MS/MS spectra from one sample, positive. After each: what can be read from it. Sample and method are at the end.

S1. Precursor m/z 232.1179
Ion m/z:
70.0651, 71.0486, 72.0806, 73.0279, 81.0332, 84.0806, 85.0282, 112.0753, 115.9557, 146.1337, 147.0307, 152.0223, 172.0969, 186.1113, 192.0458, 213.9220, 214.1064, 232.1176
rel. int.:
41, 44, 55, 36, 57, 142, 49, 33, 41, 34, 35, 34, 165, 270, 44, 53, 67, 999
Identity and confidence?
Ion formula C10H18NO5+; adduct and structure open. It comes off at 1.3 min.
Annotated peaks: m/z 70.0651 C4H8N+ loss of C6H10O5 | m/z 71.0486 C4H7O+ loss of C6H11NO4 | m/z 72.0806 C4H10N+ loss of C6H8O5 | m/z 73.0279 C3H5O2+ loss of C7H13NO3 | m/z 81.0332 C5H5O+ loss of C5H13NO4 | m/z 84.0806 C5H10N+ loss of C5H8O5 | m/z 85.0282 C4H5O2+ loss of C6H13NO3 | m/z 112.0753 C6H10NO+ loss of C4H8O4 | m/z 172.0969 C8H14NO3+ loss of C2H4O2 | m/z 186.1113 C9H16NO3+ loss of CH2O2 | m/z 214.1064 C10H16NO4+ loss of H2O | m/z 232.1176 precursor

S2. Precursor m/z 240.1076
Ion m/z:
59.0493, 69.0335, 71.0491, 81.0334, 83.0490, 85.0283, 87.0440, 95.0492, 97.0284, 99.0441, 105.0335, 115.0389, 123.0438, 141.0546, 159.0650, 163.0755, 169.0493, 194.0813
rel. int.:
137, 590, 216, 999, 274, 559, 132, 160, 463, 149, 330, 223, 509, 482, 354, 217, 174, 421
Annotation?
Likely formula C8H14O7 ([M+NH4]+, ion C8H18NO7+). It comes off at 1.4 min.
Annotated peaks: m/z 59.0493 C3H7O+ loss of C5H11NO6 | m/z 69.0335 C4H5O+ loss of C4H13NO6 | m/z 71.0491 C4H7O+ loss of C4H11NO6 | m/z 81.0334 C5H5O+ loss of C3H13NO6 | m/z 83.0490 C5H7O+ loss of C3H11NO6 | m/z 85.0283 C4H5O2+ loss of C4H13NO5 | m/z 87.0440 C4H7O2+ loss of C4H11NO5 | m/z 95.0492 C6H7O+ loss of C2H11NO6 | m/z 97.0284 C5H5O2+ loss of C3H13NO5 | m/z 99.0441 C5H7O2+ loss of C3H11NO5 | m/z 105.0335 C7H5O+ loss of CH13NO6 | m/z 115.0389 C5H7O3+ loss of C3H11NO4 | m/z 123.0438 C7H7O2+ loss of CH11NO5 | m/z 141.0546 C7H9O3+ loss of CH9NO4 | m/z 159.0650 C7H11O4+ loss of CH7NO3 | m/z 169.0493 C8H9O4+ loss of H9NO3

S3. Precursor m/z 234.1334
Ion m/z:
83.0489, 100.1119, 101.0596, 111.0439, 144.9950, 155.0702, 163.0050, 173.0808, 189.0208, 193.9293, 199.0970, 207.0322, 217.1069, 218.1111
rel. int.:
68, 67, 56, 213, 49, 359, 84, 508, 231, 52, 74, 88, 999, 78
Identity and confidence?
Ion formula C10H20NO5+; adduct and structure open. It comes off at 0.1 min.
Annotated peaks: m/z 83.0489 C5H7O+ loss of C5H13NO4 | m/z 101.0596 C5H9O2+ loss of C5H11NO3 | m/z 111.0439 C6H7O2+ loss of C4H13NO3 | m/z 155.0702 C8H11O3+ loss of C2H9NO2 | m/z 173.0808 C8H13O4+ loss of C2H7NO | m/z 199.0970 C10H15O4+ loss of H2O + NH3 | m/z 217.1069 C10H17O5+ loss of NH3

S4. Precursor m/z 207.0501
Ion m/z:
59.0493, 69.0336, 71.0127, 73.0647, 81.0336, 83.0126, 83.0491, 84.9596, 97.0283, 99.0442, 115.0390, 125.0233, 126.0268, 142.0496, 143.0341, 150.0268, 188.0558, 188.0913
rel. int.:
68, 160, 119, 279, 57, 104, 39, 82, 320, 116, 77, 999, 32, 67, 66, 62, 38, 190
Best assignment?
Likely formula C7H10O7 ([M+H]+, ion C7H11O7+). It comes off at 1.4 min.
Annotated peaks: m/z 59.0493 C3H7O+ loss of C4H4O6 | m/z 69.0336 C4H5O+ loss of C3H6O6 | m/z 71.0127 C3H3O2+ loss of C4H8O5 | m/z 73.0647 C4H9O+ loss of C3H2O6 | m/z 81.0336 C5H5O+ loss of C2H6O6 | m/z 83.0126 C4H3O2+ loss of C3H8O5 | m/z 97.0283 C5H5O2+ loss of C2H6O5 | m/z 99.0442 C5H7O2+ loss of C2H4O5 | m/z 115.0390 C5H7O3+ loss of C2H4O4 | m/z 125.0233 C6H5O3+ loss of CH6O4 | m/z 143.0341 C6H7O4+ loss of CH2O2 + H2O

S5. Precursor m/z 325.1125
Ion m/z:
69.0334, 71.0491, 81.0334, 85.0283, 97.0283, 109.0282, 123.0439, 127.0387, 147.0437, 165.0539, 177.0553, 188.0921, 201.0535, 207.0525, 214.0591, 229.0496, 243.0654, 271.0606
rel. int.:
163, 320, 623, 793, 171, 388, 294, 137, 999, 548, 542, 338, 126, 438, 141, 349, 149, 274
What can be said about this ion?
Ion formula C12H21O10+; adduct and structure open. It comes off at 1.4 min.
Annotated peaks: m/z 69.0334 C4H5O+ | m/z 71.0491 C4H7O+ | m/z 81.0334 C5H5O+ | m/z 85.0283 C4H5O2+ | m/z 97.0283 C5H5O2+ | m/z 109.0282 C6H5O2+ | m/z 123.0439 C7H7O2+ | m/z 127.0387 C6H7O3+ loss of C6H14O7 | m/z 147.0437 C9H7O2+ loss of C3H14O8 | m/z 165.0539 C9H9O3+ loss of C3H12O7 | m/z 177.0553 C10H9O3+ loss of C2H12O7

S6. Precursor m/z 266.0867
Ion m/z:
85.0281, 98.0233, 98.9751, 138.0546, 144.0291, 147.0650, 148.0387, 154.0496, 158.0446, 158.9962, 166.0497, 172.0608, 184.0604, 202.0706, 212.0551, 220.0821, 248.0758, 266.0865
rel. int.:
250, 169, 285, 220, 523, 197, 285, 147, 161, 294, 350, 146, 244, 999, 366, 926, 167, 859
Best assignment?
Likely formula C9H15NO8 ([M+H]+, ion C9H16NO8+). It comes off at 1.3 min.
Annotated peaks: m/z 85.0281 C4H5O2+ loss of C5H11NO6 | m/z 98.0233 C4H4NO2+ loss of C5H12O6 | m/z 138.0546 C7H8NO2+ loss of C2H8O6 | m/z 144.0291 C5H6NO4+ loss of C4H10O4 | m/z 147.0650 C6H11O4+ loss of C3H5NO4 | m/z 148.0387 C8H6NO2+ loss of CH10O6 | m/z 154.0496 C7H8NO3+ loss of C2H8O5 | m/z 158.0446 C6H8NO4+ loss of C3H8O4 | m/z 166.0497 C8H8NO3+ loss of CH8O5 | m/z 172.0608 C7H10NO4+ loss of C2H6O4 | m/z 184.0604 C8H10NO4+ loss of CH6O4 | m/z 202.0706 C8H12NO5+ loss of CH2O2 + H2O | m/z 212.0551 C9H10NO5+ loss of 3 H2O | m/z 220.0821 C8H14NO6+ loss of CH2O2 | m/z 248.0758 C9H14NO7+ loss of H2O | m/z 266.0865 precursor

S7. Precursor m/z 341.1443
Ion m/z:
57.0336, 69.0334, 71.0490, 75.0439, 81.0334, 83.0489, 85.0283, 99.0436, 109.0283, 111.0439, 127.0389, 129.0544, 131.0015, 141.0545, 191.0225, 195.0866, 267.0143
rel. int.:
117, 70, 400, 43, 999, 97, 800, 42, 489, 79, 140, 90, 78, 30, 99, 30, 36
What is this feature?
Likely formula C13H24O10 ([M+H]+, ion C13H25O10+). Class: Organooxygen compounds. It comes off at 1.3 min.
Annotated peaks: m/z 57.0336 C3H5O+ | m/z 69.0334 C4H5O+ | m/z 71.0490 C4H7O+ | m/z 75.0439 C3H7O2+ | m/z 81.0334 C5H5O+ | m/z 83.0489 C5H7O+ | m/z 85.0283 C4H5O2+ | m/z 99.0436 C5H7O2+ | m/z 109.0283 C6H5O2+ | m/z 111.0439 C6H7O2+ | m/z 127.0389 C6H7O3+ | m/z 129.0544 C6H9O3+

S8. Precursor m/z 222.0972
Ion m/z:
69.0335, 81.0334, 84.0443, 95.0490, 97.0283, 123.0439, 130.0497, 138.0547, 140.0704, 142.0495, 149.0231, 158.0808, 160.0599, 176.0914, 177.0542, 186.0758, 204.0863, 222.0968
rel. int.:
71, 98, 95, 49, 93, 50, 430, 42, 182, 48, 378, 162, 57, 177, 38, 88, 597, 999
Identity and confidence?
Likely formula C8H15NO6 ([M+H]+, ion C8H16NO6+). It comes off at 1.3 min.
Annotated peaks: m/z 69.0335 C4H5O+ loss of C4H11NO5 | m/z 81.0334 C5H5O+ loss of C3H11NO5 | m/z 84.0443 C4H6NO+ loss of C4H10O5 | m/z 95.0490 C6H7O+ loss of C2H9NO5 | m/z 97.0283 C5H5O2+ loss of C3H11NO4 | m/z 123.0439 C7H7O2+ loss of CH9NO4 | m/z 130.0497 C5H8NO3+ loss of C3H8O3 | m/z 138.0547 C7H8NO2+ loss of CH8O4 | m/z 140.0704 C7H10NO2+ loss of CH6O4 | m/z 142.0495 C6H8NO3+ loss of C2H8O3 | m/z 158.0808 C7H12NO3+ loss of CH2O2 + H2O | m/z 160.0599 C6H10NO4+ loss of C2H6O2 | m/z 176.0914 C7H14NO4+ loss of CH2O2 | m/z 186.0758 C8H12NO4+ loss of 2 H2O | m/z 204.0863 C8H14NO5+ loss of H2O | m/z 222.0968 precursor
Candidates for C8H15NO6 [M+H]+, with the chance of each: O=C(O)C1CC(O)C(O)C(C(O)CO)N1: 18% | CC(NC(CCC(=O)O)C(=O)O)C(O)O (in silico): 3% | something else: 79%

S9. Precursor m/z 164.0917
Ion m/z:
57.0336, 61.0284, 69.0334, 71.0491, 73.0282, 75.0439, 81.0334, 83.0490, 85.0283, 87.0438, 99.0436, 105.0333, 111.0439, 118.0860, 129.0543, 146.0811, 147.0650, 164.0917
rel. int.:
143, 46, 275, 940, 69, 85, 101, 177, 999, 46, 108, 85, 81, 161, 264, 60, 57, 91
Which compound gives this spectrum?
Likely formula C6H10O4 ([M+NH4]+, ion C6H14NO4+). It comes off at 1.4 min.
Annotated peaks: m/z 57.0336 C3H5O+ loss of C3H9NO3 | m/z 61.0284 C2H5O2+ loss of C4H9NO2 | m/z 69.0334 C4H5O+ loss of C2H9NO3 | m/z 71.0491 C4H7O+ loss of C2H7NO3 | m/z 73.0282 C3H5O2+ loss of C3H9NO2 | m/z 75.0439 C3H7O2+ loss of C3H7NO2 | m/z 81.0334 C5H5O+ loss of CH9NO3 | m/z 83.0490 C5H7O+ loss of CH7NO3 | m/z 85.0283 C4H5O2+ loss of C2H9NO2 | m/z 87.0438 C4H7O2+ loss of C2H7NO2 | m/z 99.0436 C5H7O2+ loss of CH7NO2 | m/z 111.0439 C6H7O2+ loss of 2 H2O + NH3 | m/z 129.0543 C6H9O3+ loss of H2O + NH3 | m/z 147.0650 C6H11O4+ loss of NH3 | m/z 164.0917 precursor

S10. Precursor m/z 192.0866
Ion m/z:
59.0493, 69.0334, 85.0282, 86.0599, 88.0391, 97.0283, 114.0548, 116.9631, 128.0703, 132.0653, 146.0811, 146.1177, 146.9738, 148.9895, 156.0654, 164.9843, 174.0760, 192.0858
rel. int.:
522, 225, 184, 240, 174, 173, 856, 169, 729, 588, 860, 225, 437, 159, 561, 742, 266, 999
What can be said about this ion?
Likely formula C7H13NO5 ([M+H]+, ion C7H14NO5+). It comes off at 1.3 min.
Annotated peaks: m/z 59.0493 C3H7O+ loss of C4H7NO4 | m/z 69.0334 C4H5O+ loss of C3H9NO4 | m/z 85.0282 C4H5O2+ loss of C3H9NO3 | m/z 86.0599 C4H8NO+ loss of C3H6O4 | m/z 88.0391 C3H6NO2+ loss of C4H8O3 | m/z 97.0283 C5H5O2+ loss of C2H9NO3 | m/z 114.0548 C5H8NO2+ loss of C2H6O3 | m/z 128.0703 C6H10NO2+ loss of CH2O2 + H2O | m/z 132.0653 C5H10NO3+ loss of C2H4O2 | m/z 146.0811 C6H12NO3+ loss of CH2O2 | m/z 156.0654 C7H10NO3+ loss of 2 H2O | m/z 174.0760 C7H12NO4+ loss of H2O | m/z 192.0858 precursor

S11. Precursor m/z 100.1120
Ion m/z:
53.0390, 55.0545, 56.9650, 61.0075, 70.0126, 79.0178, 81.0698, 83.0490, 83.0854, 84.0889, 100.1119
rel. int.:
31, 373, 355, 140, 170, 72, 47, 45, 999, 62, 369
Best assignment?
Ion formula C6H14N+; adduct and structure open. Class: Organonitrogen compounds. It comes off at 1.3 min.
Annotated peaks: m/z 55.0545 C4H7+ loss of C2H7N | m/z 83.0854 C6H11+ loss of NH3 | m/z 100.1119 precursor

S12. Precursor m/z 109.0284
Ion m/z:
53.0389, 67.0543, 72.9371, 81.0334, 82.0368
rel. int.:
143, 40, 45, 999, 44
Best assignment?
Ion formula C6H5O2+; adduct and structure open. May be an in-source fragment. It comes off at 1.4 min.
Annotated peaks: m/z 53.0389 C4H5+ loss of C2O2 | m/z 81.0334 C5H5O+ loss of CO

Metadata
Listed for the study as a whole: Bacteria, Fungi
Instrument: Q Exactive Plus
Extract: 50% methanol soak
Method: reverse phase LC-MS/MS, Q Exactive Plus
Material: wood shavings extract
Data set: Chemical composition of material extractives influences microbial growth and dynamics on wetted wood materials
Tags: metabolomics, built environment, wood
Accession: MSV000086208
